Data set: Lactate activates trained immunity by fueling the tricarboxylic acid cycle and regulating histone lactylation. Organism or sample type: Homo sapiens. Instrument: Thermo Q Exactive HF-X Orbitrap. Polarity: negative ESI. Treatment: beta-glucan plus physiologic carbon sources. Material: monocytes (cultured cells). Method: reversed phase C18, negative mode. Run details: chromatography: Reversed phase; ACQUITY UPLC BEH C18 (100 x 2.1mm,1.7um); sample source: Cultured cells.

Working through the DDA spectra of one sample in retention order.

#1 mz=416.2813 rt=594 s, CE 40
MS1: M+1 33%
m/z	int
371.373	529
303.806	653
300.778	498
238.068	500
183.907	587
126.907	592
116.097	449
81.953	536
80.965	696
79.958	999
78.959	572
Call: Not annotated.

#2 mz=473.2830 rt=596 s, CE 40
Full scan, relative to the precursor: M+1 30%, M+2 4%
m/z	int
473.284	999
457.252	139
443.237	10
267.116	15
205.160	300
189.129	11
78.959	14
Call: Ion C28H42O4P-, likely [M-H]- of C28H43O4P; structure open. Confidence 0.99.
Assigned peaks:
78.959 O3P-
205.160 C14H21O-
267.116 C14H20O3P-
457.252 C27H38O4P-
473.284 C28H42O4P- (precursor)
Possible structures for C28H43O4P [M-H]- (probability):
bis(2,4-ditert-butylphenyl) hydrogen phosphate, CC(C)(C)c1ccc(OP(=O)(O)Oc2ccc(C(C)(C)C)cc2C(C)(C)C)c(C(C)(C)C)c1: 44%
bis(3,5-ditert-butyl-4-hydroxyphenyl)phosphinic acid, CC(C)(C)c1cc(P(=O)(O)c2cc(C(C)(C)C)c(O)c(C(C)(C)C)c2)cc(C(C)(C)C)c1O: 11%
bis(3,5-ditert-butylphenyl) hydrogen phosphate, CC(C)(C)c1cc(OP(=O)(O)Oc2cc(C(C)(C)C)cc(C(C)(C)C)c2)cc(C(C)(C)C)c1: 4%
none of these: 41%

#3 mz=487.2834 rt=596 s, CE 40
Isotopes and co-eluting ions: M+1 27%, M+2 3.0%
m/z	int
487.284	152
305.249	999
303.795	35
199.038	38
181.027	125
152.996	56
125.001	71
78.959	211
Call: Ion C25H44O7P-, likely [M-H]- of C25H45O7P; structure open. Confidence 0.95.
Assigned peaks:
78.959 O3P-
125.001 C2H6O4P-
152.996 C3H6O5P-
181.027 C5H10O5P-
305.249 C20H33O2-
487.284 C25H44O7P- (precursor)
Possible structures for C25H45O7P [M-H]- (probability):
CCCCCC=CCC=CCC=CCCCCCCC(=O)OCC(O)COP(=O)(O)OCC: 50%
none of these: 50%

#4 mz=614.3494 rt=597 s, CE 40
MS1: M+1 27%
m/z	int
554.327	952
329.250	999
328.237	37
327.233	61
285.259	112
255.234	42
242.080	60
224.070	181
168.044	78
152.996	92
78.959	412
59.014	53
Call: LPC 22:5, C30H52NO7P, [M+HCOO]-; lysophosphatidylcholine by its class-specific fragments.
Assigned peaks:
59.014 C2H3O2-
78.959 O3P-
152.996 C3H6O5P-
168.044 C4H11NO4P-
224.070 C7H15NO5P-
242.080 C7H17NO6P-
255.234 C16H31O2-
285.259 C21H33-
329.250 C22H33O2-
554.327 C29H49NO7P-

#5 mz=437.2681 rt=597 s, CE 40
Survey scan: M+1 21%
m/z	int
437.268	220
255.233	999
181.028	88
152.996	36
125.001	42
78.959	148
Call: Ion C21H42O7P-, likely [M-H]- of C21H43O7P; structure open. Confidence 0.99.
Assigned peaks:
78.959 O3P-
125.001 C2H6O4P-
181.028 C5H10O5P-
255.233 C16H31O2-
437.268 C21H42O7P- (precursor)
Possible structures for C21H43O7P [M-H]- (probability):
CCCCCCCCCCCCCCCC(=O)OCC(O)COP(=O)(O)OCC: 50%
CCCCCCCCCCCCCCCC(=O)OCC(O)COP(=O)(OC)OC: 10%
CCCCCCCCCCCCCCCC(=O)OC(CO)COP(=O)(O)OCC (in silico): 4%
none of these: 36%

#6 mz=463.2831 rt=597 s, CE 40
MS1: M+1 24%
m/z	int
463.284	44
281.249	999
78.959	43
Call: Ion C23H44O7P-, likely [M-H]- of C23H45O7P; structure open. Likely class: Glycerophospholipids. Confidence 0.99.
Assigned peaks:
78.959 O3P-
281.249 C18H33O2-
463.284 C23H44O7P- (precursor)
Possible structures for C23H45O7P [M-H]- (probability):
CCCCCCCCC=CCCCCCCCC(=O)OCC(O)COP(=O)(O)OCC: 49%
CCCCCCCCC=CCCCCCCCC(=O)OC(CO)COP(=O)(O)OCC (in silico): 5%
none of these: 46%

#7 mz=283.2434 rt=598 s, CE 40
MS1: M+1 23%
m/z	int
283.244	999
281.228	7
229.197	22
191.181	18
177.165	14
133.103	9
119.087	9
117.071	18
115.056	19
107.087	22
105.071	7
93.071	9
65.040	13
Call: Ion formula C21H31-; adduct and structure open. May be an in-source fragment. Confidence 0.96.
Assigned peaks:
65.040 C5H5-
93.071 C7H9-
105.071 C8H9-
107.087 C8H11-
115.056 C9H7-
117.071 C9H9-
119.087 C9H11-
133.103 C10H13-
177.165 C13H21-
191.181 C14H23-
229.197 C17H25-
283.244 C21H31- (precursor)

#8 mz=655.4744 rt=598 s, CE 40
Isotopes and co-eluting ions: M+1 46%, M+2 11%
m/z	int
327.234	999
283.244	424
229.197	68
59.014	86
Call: Ion formula C44H63O4-; adduct and structure open. Confidence 1.00.
Assigned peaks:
59.014 C2H3O2-
229.197 C17H25-
283.244 C21H31-
327.234 C22H31O2-

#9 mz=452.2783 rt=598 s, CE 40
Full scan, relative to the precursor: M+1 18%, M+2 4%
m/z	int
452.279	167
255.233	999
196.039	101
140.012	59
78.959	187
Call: [M-H]- of LPE 16:0, C21H44NO7P (rule-based lipid annotation). The spectrum gives chain length, not branching or attachment site.
Assigned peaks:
78.959 O3P-
140.012 C2H7NO4P-
196.039 C5H11NO5P-
255.233 C16H31O2-
452.279 C21H43NO7P- (precursor)

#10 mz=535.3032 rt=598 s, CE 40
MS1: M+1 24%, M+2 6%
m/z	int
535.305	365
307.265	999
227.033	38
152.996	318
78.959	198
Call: [M-H]- of LPG 20:2, C26H49O9P (rule-based lipid annotation).
Assigned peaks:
78.959 O3P-
152.996 C3H6O5P-
307.265 C20H35O2-
535.305 C26H48O9P- (precursor)

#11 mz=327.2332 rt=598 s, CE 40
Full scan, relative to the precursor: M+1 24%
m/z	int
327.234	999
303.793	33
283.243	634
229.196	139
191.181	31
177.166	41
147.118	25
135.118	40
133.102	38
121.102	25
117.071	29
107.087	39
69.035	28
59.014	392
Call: Lipid FA 22:6 (C22H32O2, [M-H]-), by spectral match.
Assigned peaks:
59.014 C2H3O2-
69.035 C4H5O-
107.087 C8H11-
117.071 C9H9-
121.102 C9H13-
133.102 C10H13-
135.118 C10H15-
147.118 C11H15-
177.166 C13H21-
191.181 C14H23-
229.196 C17H25-
283.243 C21H31-
327.234 C22H31O2- (precursor)

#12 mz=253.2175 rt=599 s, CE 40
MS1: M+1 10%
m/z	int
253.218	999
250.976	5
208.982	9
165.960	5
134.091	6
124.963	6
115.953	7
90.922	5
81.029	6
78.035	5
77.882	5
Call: Unknown.

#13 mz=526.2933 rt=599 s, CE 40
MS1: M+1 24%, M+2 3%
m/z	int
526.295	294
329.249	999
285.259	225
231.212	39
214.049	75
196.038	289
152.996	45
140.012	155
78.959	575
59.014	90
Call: Level 3: LPE 22:5 | C27H46NO7P | [M-H]-. Double-bond position and branching are not determined.
Assigned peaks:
59.014 C2H3O2-
78.959 O3P-
140.012 C2H7NO4P-
152.996 C3H6O5P-
196.038 C5H11NO5P-
214.049 C5H13NO6P-
285.259 C21H33-
329.249 C22H33O2-
526.295 C27H45NO7P- (precursor)

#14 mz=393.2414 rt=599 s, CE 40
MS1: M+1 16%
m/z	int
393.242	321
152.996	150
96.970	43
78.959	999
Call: Ion C19H38O6P-, likely [M-H]- of C19H39O6P; structure open. Confidence 0.90.
Assigned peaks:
78.959 O3P-
96.970 H2O4P-
152.996 C3H6O5P-
393.242 C19H38O6P- (precursor)
Possible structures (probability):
1-hexadecylglycerone 3-phosphate, CCCCCCCCCCCCCCCCOCC(=O)COP(=O)(O)O as [M-H]-: 22%
[(Z)-octadec-9-enyl] dihydrogen phosphate, CCCCCCCCC=CCCCCCCCCOP(=O)(O)O as [M+HCOO]-: 7%
none of these: 71%

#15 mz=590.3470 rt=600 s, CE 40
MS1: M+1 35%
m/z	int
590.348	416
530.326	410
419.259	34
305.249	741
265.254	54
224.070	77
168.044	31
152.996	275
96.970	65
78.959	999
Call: [M+HCOO]- of LPC 20:3, C28H52NO7P (rule-based lipid annotation). The chain is known only by its carbons and double bonds.
Assigned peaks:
78.959 O3P-
96.970 H2O4P-
152.996 C3H6O5P-
224.070 C7H15NO5P-
265.254 C18H33O-
305.249 C20H33O2-
530.326 C27H49NO7P-
590.348 C29H53NO9P- (precursor)

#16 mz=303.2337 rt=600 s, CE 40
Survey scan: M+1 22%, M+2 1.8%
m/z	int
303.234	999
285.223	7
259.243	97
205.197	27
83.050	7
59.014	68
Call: [M-H]- of FA 20:4, C20H32O2; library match, given at the level the spectrum supports. The chain is known only by its carbons and double bonds.
Assigned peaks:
59.014 C2H3O2-
83.050 C5H7O-
205.197 C15H25-
259.243 C19H31-
285.223 C20H29O-
303.234 C20H31O2- (precursor)

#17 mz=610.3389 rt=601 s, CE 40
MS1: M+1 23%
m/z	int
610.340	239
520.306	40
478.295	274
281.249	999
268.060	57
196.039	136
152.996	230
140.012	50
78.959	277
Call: Ion C28H53NO11P-, likely [M-H]- of C28H54NO11P; structure open. Confidence 0.95.
Assigned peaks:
78.959 O3P-
140.012 C2H7NO4P-
152.996 C3H6O5P-
196.039 C5H11NO5P-
268.060 C8H15NO7P-
281.249 C18H33O2-
478.295 C23H45NO7P-
520.306 C25H47NO8P-
610.340 C28H53NO11P- (precursor)

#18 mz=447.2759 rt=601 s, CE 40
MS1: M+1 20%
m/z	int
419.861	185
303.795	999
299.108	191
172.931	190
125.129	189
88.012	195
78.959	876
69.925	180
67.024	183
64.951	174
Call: No confident match or formula.

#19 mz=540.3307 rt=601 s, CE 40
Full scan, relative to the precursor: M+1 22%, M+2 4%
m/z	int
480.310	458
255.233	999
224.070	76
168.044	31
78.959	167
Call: LPC 16:0, C24H50NO7P, [M+HCOO]-; lysophosphatidylcholine by its class-specific fragments. Branching and the place of the chain on the backbone are not determined.
Assigned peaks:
78.959 O3P-
224.070 C7H15NO5P-
255.233 C16H31O2-
480.310 C23H47NO7P-

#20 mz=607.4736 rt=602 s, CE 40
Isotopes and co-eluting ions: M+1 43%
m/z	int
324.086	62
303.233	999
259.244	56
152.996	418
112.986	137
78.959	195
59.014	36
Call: Ion formula C40H63O4-; adduct and structure open. Confidence 0.98.
Assigned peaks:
259.244 C19H31-
303.233 C20H31O2-

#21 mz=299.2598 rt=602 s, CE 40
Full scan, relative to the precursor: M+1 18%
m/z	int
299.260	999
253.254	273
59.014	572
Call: Ion formula C18H35O3-; adduct and structure open. Confidence 1.00.
Assigned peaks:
59.014 C2H3O2-
253.254 C17H33O-
299.260 C18H35O3- (precursor)

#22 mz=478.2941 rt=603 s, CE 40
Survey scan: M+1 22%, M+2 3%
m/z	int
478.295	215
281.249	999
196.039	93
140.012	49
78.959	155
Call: Level 3: LPE 18:1 | C23H46NO7P | [M-H]-. Double-bond position and branching are not determined. Co-elutes with 17, which gives this ion as a fragment: possibly formed in the source.
Assigned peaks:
78.959 O3P-
140.012 C2H7NO4P-
196.039 C5H11NO5P-
281.249 C18H33O2-
478.295 C23H45NO7P- (precursor)

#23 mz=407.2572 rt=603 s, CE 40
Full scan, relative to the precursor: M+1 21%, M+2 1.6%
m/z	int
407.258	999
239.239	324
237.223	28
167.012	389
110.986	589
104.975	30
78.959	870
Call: Ion formula C20H40O6P-; adduct and structure open. Confidence 0.95.
Assigned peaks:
78.959 O3P-
110.986 CH4O4P-
167.012 C4H8O5P-
239.239 C16H31O-
407.258 C20H40O6P- (precursor)

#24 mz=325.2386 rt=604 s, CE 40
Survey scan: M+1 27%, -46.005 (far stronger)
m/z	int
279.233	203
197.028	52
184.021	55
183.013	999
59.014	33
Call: No confident match or formula.

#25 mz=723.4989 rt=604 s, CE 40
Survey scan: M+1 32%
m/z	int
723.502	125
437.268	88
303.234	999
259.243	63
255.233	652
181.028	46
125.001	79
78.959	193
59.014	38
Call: Ion C41H72O8P-, likely [M-H]- of C41H73O8P; structure open. Confidence 1.00.
Assigned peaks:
78.959 O3P-
125.001 C2H6O4P-
181.028 C5H10O5P-
255.233 C16H31O2-
259.243 C19H31-
303.234 C20H31O2-
437.268 C21H42O7P-
723.502 C41H72O8P- (precursor)
Possible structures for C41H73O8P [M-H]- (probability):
CCCCCC=CCC=CCC=CCC=CCCCC(=O)OC(COC(=O)CCCCCCCCCCCCCCC)COP(=O)(O)OCC: 45%
CCC=CCC=CCC=CCCCCCCCC(=O)OC(COC(=O)CCCCCCCC=CCCCCCCCC)COP(=O)(O)OCC: 12%
none of these: 43%

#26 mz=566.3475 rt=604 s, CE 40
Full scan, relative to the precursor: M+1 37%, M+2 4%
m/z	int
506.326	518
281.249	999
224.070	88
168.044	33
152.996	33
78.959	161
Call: Fragments are those of a lysophosphatidylcholine. Mass fits LPC 18:1, C26H52NO7P, as [M+HCOO]-. The chain is known only by its carbons and double bonds.
Assigned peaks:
78.959 O3P-
224.070 C7H15NO5P-
281.249 C18H33O2-
506.326 C25H49NO7P-

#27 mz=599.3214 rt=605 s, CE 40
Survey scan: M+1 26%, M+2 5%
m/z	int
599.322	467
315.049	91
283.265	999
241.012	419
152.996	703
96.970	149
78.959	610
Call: [M-H]- of LPI 18:0, C27H53O12P (rule-based lipid annotation). The spectrum gives chain length, not branching or attachment site.
Assigned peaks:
78.959 O3P-
96.970 H2O4P-
152.996 C3H6O5P-
241.012 C6H10O8P-
283.265 C18H35O2-
599.322 C27H52O12P- (precursor)

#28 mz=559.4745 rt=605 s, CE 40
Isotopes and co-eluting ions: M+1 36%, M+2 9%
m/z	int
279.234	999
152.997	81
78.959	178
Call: No annotation.

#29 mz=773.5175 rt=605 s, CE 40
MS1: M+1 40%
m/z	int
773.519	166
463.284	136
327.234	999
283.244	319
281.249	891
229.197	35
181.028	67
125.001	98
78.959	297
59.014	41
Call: Ion C45H74O8P-, likely [M-H]- of C45H75O8P; structure open. Confidence 0.97.
Assigned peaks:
59.014 C2H3O2-
78.959 O3P-
125.001 C2H6O4P-
181.028 C5H10O5P-
281.249 C18H33O2-
283.244 C21H31-
773.519 C45H74O8P- (precursor)
Possible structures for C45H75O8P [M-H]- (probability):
CCC=CCC=CCC=CCC=CCC=CCC=CCCC(=O)OC(COC(=O)CCCCCCCC=CCCCCCCCC)COP(=O)(O)OCC: 27%
CCC=CCC=CCC=CCC=CCC=CCC=CCCC(=O)OC(COC(=O)CCCCCCCC=CCCCCCCCCC)COP(=O)(O)OC: 4%
CCC=CCC=CCC=CCC=CCC=CCC=CCCC(=O)OCC(COP(=O)(O)OCC)OC(=O)CCCCCCCC=CCCCCCCCC (in silico): 4%
CCC=CCC=CCC=CCC=CCC=CCCCC(=O)OC(COC(=O)CCCCCCCCCC=CCC=CCCCCC)COP(=O)(O)OCC: 4%
none of these: 61%

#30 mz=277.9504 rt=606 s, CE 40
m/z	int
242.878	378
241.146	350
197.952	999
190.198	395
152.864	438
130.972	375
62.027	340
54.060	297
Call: No confident match or formula.

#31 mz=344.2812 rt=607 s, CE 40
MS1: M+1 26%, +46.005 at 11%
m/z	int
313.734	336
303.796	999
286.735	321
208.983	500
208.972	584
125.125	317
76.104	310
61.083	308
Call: No confident match or formula.

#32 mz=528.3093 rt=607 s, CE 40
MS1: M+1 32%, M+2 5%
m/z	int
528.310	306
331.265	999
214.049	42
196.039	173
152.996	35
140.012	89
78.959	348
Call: Fragments are those of a lysophosphatidylethanolamine. Mass fits LPE 22:4, C27H48NO7P, as [M-H]-.
Assigned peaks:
78.959 O3P-
140.012 C2H7NO4P-
196.039 C5H11NO5P-
214.049 C5H13NO6P-
331.265 C22H35O2-
528.310 C27H47NO7P- (precursor)

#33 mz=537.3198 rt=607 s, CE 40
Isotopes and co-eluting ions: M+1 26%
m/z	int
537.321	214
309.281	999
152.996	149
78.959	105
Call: [M-H]- of LPG 20:1, C26H51O9P (rule-based lipid annotation). Double-bond position and branching are not determined.
Assigned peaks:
78.959 O3P-
152.996 C3H6O5P-
309.281 C20H37O2-
537.321 C26H50O9P- (precursor)
